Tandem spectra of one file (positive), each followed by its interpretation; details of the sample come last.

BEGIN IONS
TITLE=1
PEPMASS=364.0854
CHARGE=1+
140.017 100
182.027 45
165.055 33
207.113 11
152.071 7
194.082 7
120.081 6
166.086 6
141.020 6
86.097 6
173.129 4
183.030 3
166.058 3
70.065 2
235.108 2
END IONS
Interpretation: Likely formula C17H17NO6S ([M+H]+, ion C17H18NO6S+). Estimated probability 0.96. Eluted at 164 s.

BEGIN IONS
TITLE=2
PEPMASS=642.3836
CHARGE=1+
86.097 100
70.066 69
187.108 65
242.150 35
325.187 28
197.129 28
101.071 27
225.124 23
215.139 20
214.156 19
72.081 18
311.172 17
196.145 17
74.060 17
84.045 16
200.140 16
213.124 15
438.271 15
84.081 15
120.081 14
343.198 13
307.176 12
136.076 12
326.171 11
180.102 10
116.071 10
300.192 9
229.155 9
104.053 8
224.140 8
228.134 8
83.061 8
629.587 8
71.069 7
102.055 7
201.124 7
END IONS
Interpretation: Assigned ions: 242.150 C11H20N3O3+, 187.108 C8H15N2O3+, 86.097 C5H12N+, 70.066 C4H8N+. Likely formula C29H51N7O9 ([M+H]+, ion C29H52N7O9+). Likely class: Carboxylic acids and derivatives. Estimated probability 0.95. Eluted at 165 s.

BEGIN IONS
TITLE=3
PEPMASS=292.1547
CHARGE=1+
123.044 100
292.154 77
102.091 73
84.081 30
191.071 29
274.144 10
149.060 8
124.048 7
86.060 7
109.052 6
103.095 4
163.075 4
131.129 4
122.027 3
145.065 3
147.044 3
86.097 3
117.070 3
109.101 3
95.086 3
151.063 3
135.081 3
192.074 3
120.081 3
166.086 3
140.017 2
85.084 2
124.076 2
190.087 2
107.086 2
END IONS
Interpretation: Assigned ions: 191.071 C11H11O3+, 123.044 C7H7O2+, 102.091 C5H12NO+, 84.081 C5H10N+. The ion is C16H22NO4+. Estimated probability 0.99. Eluted at 165 s.

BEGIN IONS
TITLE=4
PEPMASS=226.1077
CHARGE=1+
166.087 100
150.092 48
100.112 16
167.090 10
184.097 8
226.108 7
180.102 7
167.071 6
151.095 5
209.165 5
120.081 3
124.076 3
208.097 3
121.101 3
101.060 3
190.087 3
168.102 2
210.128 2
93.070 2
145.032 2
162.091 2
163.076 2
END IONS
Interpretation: Main product ions: 166.087 C9H12NO2+, 150.092 C9H12NO+. Likely formula C11H15NO4 ([M+H]+, ion C11H16NO4+). Estimated probability 0.90. Eluted at 166 s.

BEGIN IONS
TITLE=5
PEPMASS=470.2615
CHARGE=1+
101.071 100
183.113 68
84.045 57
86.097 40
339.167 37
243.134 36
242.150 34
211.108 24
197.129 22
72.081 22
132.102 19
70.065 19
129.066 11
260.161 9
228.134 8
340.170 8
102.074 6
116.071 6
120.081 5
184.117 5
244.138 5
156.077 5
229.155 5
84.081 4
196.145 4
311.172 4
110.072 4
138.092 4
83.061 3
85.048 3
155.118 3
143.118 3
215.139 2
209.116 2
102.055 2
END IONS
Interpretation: Likely formula C21H35N5O7 ([M+H]+, ion C21H36N5O7+). Likely class: Polypeptides. Estimated probability 0.96. Eluted at 168 s.

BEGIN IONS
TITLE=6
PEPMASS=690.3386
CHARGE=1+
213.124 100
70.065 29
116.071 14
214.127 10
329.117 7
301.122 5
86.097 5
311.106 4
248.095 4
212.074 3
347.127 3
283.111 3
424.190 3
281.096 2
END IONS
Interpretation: Fragment formulas: 213.124 C10H17N2O3+, 70.065 C4H8N+. The ion is C30H52N5O11S+. Estimated probability 0.91. Eluted at 169 s.

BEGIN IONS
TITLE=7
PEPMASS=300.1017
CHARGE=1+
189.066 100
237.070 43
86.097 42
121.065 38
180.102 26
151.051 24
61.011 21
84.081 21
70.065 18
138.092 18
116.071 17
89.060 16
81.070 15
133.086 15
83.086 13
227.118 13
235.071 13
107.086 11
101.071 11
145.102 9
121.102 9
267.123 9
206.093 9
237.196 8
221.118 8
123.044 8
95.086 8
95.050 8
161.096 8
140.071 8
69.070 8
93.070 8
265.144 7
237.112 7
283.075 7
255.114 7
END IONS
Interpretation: Fragments: 237.070 C11H13N2O2S+, 189.066 C10H9N2O2+, 121.065 C8H9O+, 86.097 C5H12N+. Ion formula probably C12H18N3O4S+. Estimated probability 0.81. Eluted at 172 s.

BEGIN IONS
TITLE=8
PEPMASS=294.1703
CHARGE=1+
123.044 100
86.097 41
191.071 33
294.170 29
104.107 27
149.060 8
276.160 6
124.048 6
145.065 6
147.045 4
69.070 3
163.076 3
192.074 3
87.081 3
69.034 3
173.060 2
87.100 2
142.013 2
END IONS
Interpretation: Fragment formulas: 191.071 C11H11O3+, 123.044 C7H7O2+, 104.107 C5H14NO+, 86.097 C5H12N+. The ion is C16H24NO4+. Estimated probability 0.99. Eluted at 173 s.

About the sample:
Species: Homo sapiens
Mass spectrometer: Q Exactive
Preparation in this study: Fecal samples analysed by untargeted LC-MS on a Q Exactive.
Study design: Untargeted LC-MS metabolomics of stool samples from people with inflammatory bowel disease. The runs include solvent blanks and pooled QC mixes alongside the fecal samples. No intervention or comparison groups are defined.
Material: feces
Clinical group: inflammatory bowel disease
Study: IBD Stool Samples Metabolomics
Accession: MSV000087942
